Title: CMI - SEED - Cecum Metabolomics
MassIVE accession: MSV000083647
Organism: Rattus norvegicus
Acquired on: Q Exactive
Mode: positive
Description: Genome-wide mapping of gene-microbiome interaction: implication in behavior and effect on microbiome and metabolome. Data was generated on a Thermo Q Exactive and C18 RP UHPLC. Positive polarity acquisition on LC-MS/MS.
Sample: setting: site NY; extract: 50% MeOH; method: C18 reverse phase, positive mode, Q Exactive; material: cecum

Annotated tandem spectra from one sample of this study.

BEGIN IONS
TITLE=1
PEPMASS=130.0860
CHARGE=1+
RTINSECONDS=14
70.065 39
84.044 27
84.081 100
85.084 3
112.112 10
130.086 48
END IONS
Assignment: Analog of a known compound (CCNC(CC(=O)O)C(=O)O); mass difference -31.9898, -O2. Ion C6H12NO2+, neutral C6H11NO2. The formula is firmer than the structure.
Assigned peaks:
- m/z 130.086 C6H12NO2+ precursor
- m/z 84.081 C5H10N+
- m/z 70.065 C4H8N+

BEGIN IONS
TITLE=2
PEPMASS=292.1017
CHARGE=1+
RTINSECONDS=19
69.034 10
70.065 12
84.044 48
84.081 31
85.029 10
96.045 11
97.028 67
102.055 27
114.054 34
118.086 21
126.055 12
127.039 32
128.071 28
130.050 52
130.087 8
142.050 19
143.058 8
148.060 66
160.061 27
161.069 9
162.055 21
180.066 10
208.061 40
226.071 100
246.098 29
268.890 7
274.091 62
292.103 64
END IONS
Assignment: Composition C11H18NO8+; not identified further. Estimated probability 1.00.
Assigned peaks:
- m/z 292.103 C11H18NO8+ precursor
- m/z 274.091 C11H16NO7+
- m/z 246.098 C10H16NO6+
- m/z 226.071 C10H12NO5+
- m/z 180.066 C9H10NO3+
- m/z 162.055 C9H8NO2+
- m/z 160.061 C6H10NO4+
- m/z 148.060 C5H10NO4+
- m/z 142.050 C6H8NO3+
- m/z 130.087 C6H12NO2+
- m/z 130.050 C5H8NO3+
- m/z 128.071 C6H10NO2+
- m/z 127.039 C6H7O3+
- m/z 126.055 C6H8NO2+
- m/z 118.086 C5H12NO2+
- m/z 114.054 C5H8NO2+
- m/z 102.055 C4H8NO2+
- m/z 97.028 C5H5O2+
- m/z 96.045 C5H6NO+
- m/z 85.029 C4H5O2+
- m/z 84.081 C5H10N+
- m/z 84.044 C4H6NO+
- m/z 70.065 C4H8N+
- m/z 69.034 C4H5O+

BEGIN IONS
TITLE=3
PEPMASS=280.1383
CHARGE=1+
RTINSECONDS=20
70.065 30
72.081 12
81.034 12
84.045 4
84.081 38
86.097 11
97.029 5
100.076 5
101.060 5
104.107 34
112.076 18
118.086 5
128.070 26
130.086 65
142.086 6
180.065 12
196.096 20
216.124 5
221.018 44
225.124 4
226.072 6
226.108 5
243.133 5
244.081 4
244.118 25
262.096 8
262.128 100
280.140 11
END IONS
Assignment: Likely formula C11H21NO7 ([M+H]+, ion C11H22NO7+). Estimated probability 0.96.
Chance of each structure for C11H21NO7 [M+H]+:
- O=C(O)CCCCNCC(=O)C(O)C(O)C(O)CO (8%)
- CC(C)C(NC(C=O)C(O)C(O)C(O)CO)C(=O)O (5%)
- CC(C)C(NCC(=O)C(O)C(O)C(O)CO)C(=O)O (3%)
- something else (84%)
Assigned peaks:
- m/z 280.140 C11H22NO7+ precursor
- m/z 262.128 C11H20NO6+
- m/z 244.118 C11H18NO5+
- m/z 196.096 C10H14NO3+
- m/z 180.065 C9H10NO3+
- m/z 142.086 C7H12NO2+
- m/z 130.086 C6H12NO2+
- m/z 128.070 C6H10NO2+
- m/z 118.086 C5H12NO2+
- m/z 112.076 C6H10NO+
- m/z 104.107 C5H14NO+
- m/z 101.060 C5H9O2+
- m/z 100.076 C5H10NO+
- m/z 97.029 C5H5O2+
- m/z 86.097 C5H12N+
- m/z 84.081 C5H10N+
- m/z 84.045 C4H6NO+
- m/z 81.034 C5H5O+
- m/z 72.081 C4H10N+
- m/z 70.065 C4H8N+

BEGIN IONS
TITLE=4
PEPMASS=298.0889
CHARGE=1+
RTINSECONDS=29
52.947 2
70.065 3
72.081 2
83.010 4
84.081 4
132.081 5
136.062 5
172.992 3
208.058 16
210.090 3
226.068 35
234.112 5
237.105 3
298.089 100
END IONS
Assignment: Likely formula C11H17NO7 ([M+Na]+, ion C11H17NNaO7+). Estimated probability 0.93.
Chance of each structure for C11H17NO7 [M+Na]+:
- CC(O)=NC1C2OCC(O2)C(O)C1OC(C)C(=O)O (48%)
- CC(=O)NC1C2COC(O2)C(O)C1OC(C)C(=O)O (5%)
- something else (47%)
Assigned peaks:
- m/z 298.089 C11H17NNaO7+ precursor
- m/z 226.068 C8H13NNaO5+
- m/z 208.058 C8H11NNaO4+
- m/z 132.081 C9H10N+
- m/z 84.081 C5H10N+
- m/z 83.010 C2H4NaO2+
- m/z 72.081 C4H10N+
- m/z 70.065 C4H8N+

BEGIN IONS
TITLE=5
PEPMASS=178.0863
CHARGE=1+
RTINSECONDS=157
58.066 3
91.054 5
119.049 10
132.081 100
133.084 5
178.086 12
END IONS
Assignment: Likely formula C10H11NO2 ([M+H]+, ion C10H12NO2+). Estimated probability 0.95.
Chance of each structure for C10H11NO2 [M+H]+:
- 1,2,3,4-Tetrahydroisoquinoline-3-carboxylic acid, O=C(O)C1Cc2ccccc2CN1 (12%)
- O=C(O)C1NCCc2ccccc21 (3%)
- something else (85%)
Assigned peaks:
- m/z 178.086 C10H12NO2+ precursor
- m/z 132.081 C9H10N+
- m/z 119.049 C8H7O+
- m/z 91.054 C7H7+

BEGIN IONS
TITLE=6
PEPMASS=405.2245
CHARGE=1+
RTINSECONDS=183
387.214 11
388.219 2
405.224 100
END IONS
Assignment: Likely formula C21H34O6 ([M+Na]+, ion C21H34NaO6+). Estimated probability 0.98.
Chance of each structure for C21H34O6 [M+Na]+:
- Sarcostin, CC(O)C1(O)CCC2(O)C3(O)CC=C4CC(O)CCC4(C)C3CC(O)C12C (16%)
- CC(O)C1(O)CCC2(O)C3CC=C4CC(O)CCC4(C)C3C(O)C2(O)C1C (3%)
- something else (81%)
Assigned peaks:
- m/z 405.224 C21H34NaO6+ precursor
- m/z 387.214 C21H32NaO5+

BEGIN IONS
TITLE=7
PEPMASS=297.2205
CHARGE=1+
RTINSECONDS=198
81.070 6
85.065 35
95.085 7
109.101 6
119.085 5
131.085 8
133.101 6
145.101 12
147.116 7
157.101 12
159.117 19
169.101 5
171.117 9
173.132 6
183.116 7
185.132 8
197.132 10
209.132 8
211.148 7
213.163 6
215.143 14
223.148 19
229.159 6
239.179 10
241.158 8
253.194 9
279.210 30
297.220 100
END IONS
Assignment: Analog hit: pregnenolone | CC(=O)C1CCC2C3CC=C4CC(O)CCC4(C)C3CCC12C | [M+H-H2O]+ | delta -2.0157 | -H2. That gives C21H29O+. The formula is firmer than the structure.
Assigned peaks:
- m/z 297.220 C21H29O+ precursor
- m/z 279.210 C21H27+
- m/z 253.194 C19H25+
- m/z 239.179 C18H23+
- m/z 223.148 C17H19+
- m/z 215.143 C15H19O+
- m/z 213.163 C16H21+
- m/z 211.148 C16H19+
- m/z 209.132 C16H17+
- m/z 197.132 C15H17+
- m/z 185.132 C14H17+
- m/z 183.116 C14H15+
- m/z 173.132 C13H17+
- m/z 171.117 C13H15+
- m/z 169.101 C13H13+
- m/z 159.117 C12H15+
- m/z 157.101 C12H13+
- m/z 147.116 C11H15+
- m/z 145.101 C11H13+
- m/z 133.101 C10H13+
- m/z 131.085 C10H11+
- m/z 119.085 C9H11+
- m/z 109.101 C8H13+
- m/z 95.085 C7H11+
- m/z 85.065 C5H9O+
- m/z 81.070 C6H9+

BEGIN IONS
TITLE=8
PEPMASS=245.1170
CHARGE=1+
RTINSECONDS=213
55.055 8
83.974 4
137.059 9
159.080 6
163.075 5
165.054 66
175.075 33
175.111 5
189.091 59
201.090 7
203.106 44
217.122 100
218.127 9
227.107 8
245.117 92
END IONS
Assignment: Composition C15H17O3+; not identified further. Estimated probability 1.00.
Assigned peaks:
- m/z 245.117 C15H17O3+ precursor
- m/z 227.107 C15H15O2+
- m/z 217.122 C14H17O2+
- m/z 203.106 C13H15O2+
- m/z 201.090 C13H13O2+
- m/z 189.091 C12H13O2+
- m/z 175.111 C12H15O+
- m/z 175.075 C11H11O2+
- m/z 165.054 C9H9O3+
- m/z 163.075 C10H11O2+
- m/z 159.080 C11H11O+
- m/z 137.059 C8H9O2+
- m/z 55.055 C4H7+

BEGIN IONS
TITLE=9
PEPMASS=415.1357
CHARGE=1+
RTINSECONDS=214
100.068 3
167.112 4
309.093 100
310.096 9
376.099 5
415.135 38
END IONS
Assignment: Composition C20H24NaO8+; not identified further. Estimated probability 0.92.
Assigned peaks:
- m/z 415.135 C20H24NaO8+ precursor
- m/z 309.093 C13H18NaO7+

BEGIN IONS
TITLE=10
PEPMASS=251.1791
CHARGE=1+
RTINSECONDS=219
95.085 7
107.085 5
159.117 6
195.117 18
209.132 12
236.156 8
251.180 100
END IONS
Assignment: Tentative composition C19H23+. Estimated probability 0.78.
Assigned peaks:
- m/z 251.180 C19H23+ precursor
- m/z 236.156 C18H20+•
- m/z 209.132 C16H17+
- m/z 195.117 C15H15+
- m/z 159.117 C12H15+
- m/z 107.085 C8H11+
- m/z 95.085 C7H11+

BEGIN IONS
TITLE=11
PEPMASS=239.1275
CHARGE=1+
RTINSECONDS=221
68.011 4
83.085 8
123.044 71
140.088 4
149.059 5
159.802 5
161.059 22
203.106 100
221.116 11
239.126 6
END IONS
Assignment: Likely formula C13H18O4 ([M+H]+, ion C13H19O4+). Estimated probability 0.93.
Chance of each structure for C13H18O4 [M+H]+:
- 7-(3,5-dihydroxyphenyl)heptanoic acid, O=C(O)CCCCCCc1cc(O)cc(O)c1 (in silico) (19%)
- something else (81%)
Assigned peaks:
- m/z 239.126 C13H19O4+ precursor
- m/z 221.116 C13H17O3+
- m/z 203.106 C13H15O2+
- m/z 161.059 C10H9O2+
- m/z 149.059 C9H9O2+
- m/z 123.044 C7H7O2+
- m/z 83.085 C6H11+

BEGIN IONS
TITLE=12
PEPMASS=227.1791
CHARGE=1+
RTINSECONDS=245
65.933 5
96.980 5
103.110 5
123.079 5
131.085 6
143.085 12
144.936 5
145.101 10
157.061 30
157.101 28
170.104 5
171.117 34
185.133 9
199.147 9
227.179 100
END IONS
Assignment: Composition C17H23+; not identified further. Estimated probability 0.99.
Chance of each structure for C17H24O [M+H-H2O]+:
- 1,1,4a,6-tetramethyl-3,4,9,9a-tetrahydro-2H-fluoren-9-ol, Cc1ccc2c(c1)C1(C)CCCC(C)(C)C1C2O (6%)
- CC1(C)CCC(C)(C)c2cc3c(cc21)CCC3O (4%)
- something else (90%)
Assigned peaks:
- m/z 227.179 C17H23+ precursor
- m/z 199.147 C15H19+
- m/z 185.133 C14H17+
- m/z 171.117 C13H15+
- m/z 157.101 C12H13+
- m/z 145.101 C11H13+
- m/z 143.085 C11H11+
- m/z 131.085 C10H11+

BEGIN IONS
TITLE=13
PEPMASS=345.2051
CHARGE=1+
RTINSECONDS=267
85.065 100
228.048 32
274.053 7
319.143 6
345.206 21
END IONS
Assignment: Composition C21H29O4+; not identified further. Estimated probability 0.97.
Chance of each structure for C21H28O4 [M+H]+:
- Cc1c(C(O)C2CCCCC2)oc2ccc(OCC3CCCO3)cc12 (9%)
- Cc1c(C(O)C2CCCCC2)oc2ccc(OC3CCOCC3)cc12 (3%)
- something else (88%)
Assigned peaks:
- m/z 345.206 C21H29O4+ precursor
- m/z 85.065 C5H9O+

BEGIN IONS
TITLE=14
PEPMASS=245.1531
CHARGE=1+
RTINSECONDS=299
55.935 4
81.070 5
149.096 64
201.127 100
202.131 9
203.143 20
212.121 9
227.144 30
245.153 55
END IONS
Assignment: Composition C16H21O2+; not identified further. Estimated probability 1.00.
Assigned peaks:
- m/z 245.153 C16H21O2+ precursor
- m/z 227.144 C16H19O+
- m/z 203.143 C14H19O+
- m/z 201.127 C14H17O+
- m/z 149.096 C10H13O+
- m/z 81.070 C6H9+

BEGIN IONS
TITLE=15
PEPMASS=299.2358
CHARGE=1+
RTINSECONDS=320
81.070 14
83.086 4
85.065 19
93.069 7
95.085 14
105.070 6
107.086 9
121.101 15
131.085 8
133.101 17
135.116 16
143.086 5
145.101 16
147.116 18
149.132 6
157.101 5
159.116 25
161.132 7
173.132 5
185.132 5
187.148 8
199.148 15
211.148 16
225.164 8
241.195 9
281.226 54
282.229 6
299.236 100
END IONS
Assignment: Neutral formula C21H32O2 ([M+H-H2O]+); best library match pregnenolone, SMILES CC(=O)C1CCC2C3CC=C4CC(O)CCC4(C)C3CCC12C.
Assigned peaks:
- m/z 299.236 C21H31O+ precursor
- m/z 281.226 C21H29+
- m/z 241.195 C18H25+
- m/z 225.164 C17H21+
- m/z 211.148 C16H19+
- m/z 199.148 C15H19+
- m/z 187.148 C14H19+
- m/z 185.132 C14H17+
- m/z 173.132 C13H17+
- m/z 161.132 C12H17+
- m/z 159.116 C12H15+
- m/z 157.101 C12H13+
- m/z 149.132 C11H17+
- m/z 147.116 C11H15+
- m/z 145.101 C11H13+
- m/z 143.086 C11H11+
- m/z 135.116 C10H15+
- m/z 133.101 C10H13+
- m/z 131.085 C10H11+
- m/z 121.101 C9H13+
- m/z 107.086 C8H11+
- m/z 105.070 C8H9+
- m/z 95.085 C7H11+
- m/z 93.069 C7H9+
- m/z 85.065 C5H9O+
- m/z 83.086 C6H11+
- m/z 81.070 C6H9+

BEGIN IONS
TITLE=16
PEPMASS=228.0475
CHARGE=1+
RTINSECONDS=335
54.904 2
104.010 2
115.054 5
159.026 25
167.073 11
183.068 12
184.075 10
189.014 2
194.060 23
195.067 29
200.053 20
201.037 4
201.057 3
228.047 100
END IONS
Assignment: Best formula C13H9NOS as [M+H]+; not identified further.
Assigned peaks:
- m/z 228.047 C13H10NOS+ precursor
- m/z 201.037 C12H9OS+
- m/z 200.053 C12H10NS+
- m/z 195.067 C13H9NO+•
- m/z 194.060 C13H8NO+
- m/z 184.075 C12H10NO+
- m/z 183.068 C12H9NO+•
- m/z 167.073 C12H9N+•
- m/z 159.026 C10H7S+
- m/z 115.054 C9H7+

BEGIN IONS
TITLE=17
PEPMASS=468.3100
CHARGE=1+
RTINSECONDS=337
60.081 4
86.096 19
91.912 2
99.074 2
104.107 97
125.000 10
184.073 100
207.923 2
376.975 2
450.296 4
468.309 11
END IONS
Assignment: Composition C22H47NO7P+; not identified further. Estimated probability 1.00.
Assigned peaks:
- m/z 468.309 C22H47NO7P+ precursor
- m/z 184.073 C5H15NO4P+
- m/z 125.000 C2H6O4P+
- m/z 104.107 C5H14NO+
- m/z 86.096 C5H12N+

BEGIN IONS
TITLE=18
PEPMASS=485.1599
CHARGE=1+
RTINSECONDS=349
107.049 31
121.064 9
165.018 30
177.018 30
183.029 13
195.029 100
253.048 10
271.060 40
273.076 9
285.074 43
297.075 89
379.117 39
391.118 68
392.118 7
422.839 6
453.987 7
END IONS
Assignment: Likely formula C29H24O7 ([M+H]+, ion C29H25O7+). Estimated probability 1.00.
Assigned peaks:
- m/z 391.118 C23H19O6+
- m/z 379.117 C22H19O6+
- m/z 297.075 C17H13O5+
- m/z 273.076 C15H13O5+
- m/z 271.060 C15H11O5+
- m/z 195.029 C9H7O5+
- m/z 183.029 C8H7O5+
- m/z 177.018 C9H5O4+
- m/z 165.018 C8H5O4+
- m/z 121.064 C8H9O+
- m/z 107.049 C7H7O+

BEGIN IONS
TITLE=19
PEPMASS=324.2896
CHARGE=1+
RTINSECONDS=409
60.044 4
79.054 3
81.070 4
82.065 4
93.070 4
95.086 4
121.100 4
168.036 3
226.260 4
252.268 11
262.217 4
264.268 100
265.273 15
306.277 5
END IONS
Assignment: Composition C20H38NO2+; not identified further. Likely class: Sphingolipids. Estimated probability 1.00.
Assigned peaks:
- m/z 264.268 C18H34N+
- m/z 252.268 C17H34N+
- m/z 60.044 C2H6NO+

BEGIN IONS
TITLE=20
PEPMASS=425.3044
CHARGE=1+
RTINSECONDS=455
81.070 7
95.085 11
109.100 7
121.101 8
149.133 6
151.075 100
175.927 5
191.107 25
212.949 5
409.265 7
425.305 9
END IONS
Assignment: Composition C28H41O3+; not identified further. Estimated probability 0.98.
Assigned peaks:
- m/z 425.305 C28H41O3+ precursor
- m/z 191.107 C12H15O2+
- m/z 151.075 C9H11O2+
- m/z 149.133 C11H17+
- m/z 121.101 C9H13+
- m/z 109.100 C8H13+
- m/z 95.085 C7H11+
- m/z 81.070 C6H9+

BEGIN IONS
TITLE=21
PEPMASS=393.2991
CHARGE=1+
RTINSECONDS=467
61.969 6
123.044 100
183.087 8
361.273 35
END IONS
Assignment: Composition C24H41O4+; not identified further. Estimated probability 0.91.
Chance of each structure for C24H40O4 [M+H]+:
- hexadecyl 2-(3,4-dihydroxyphenyl)acetate, CCCCCCCCCCCCCCCCOC(=O)Cc1ccc(O)c(O)c1 (11%)
- Dihydromerulinic acid A, CCCCCCCCCCCCCCCCCc1cc(O)cc(O)c1C(=O)O (3%)
- something else (86%)
Assigned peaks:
- m/z 361.273 C23H37O3+
- m/z 123.044 C7H7O2+
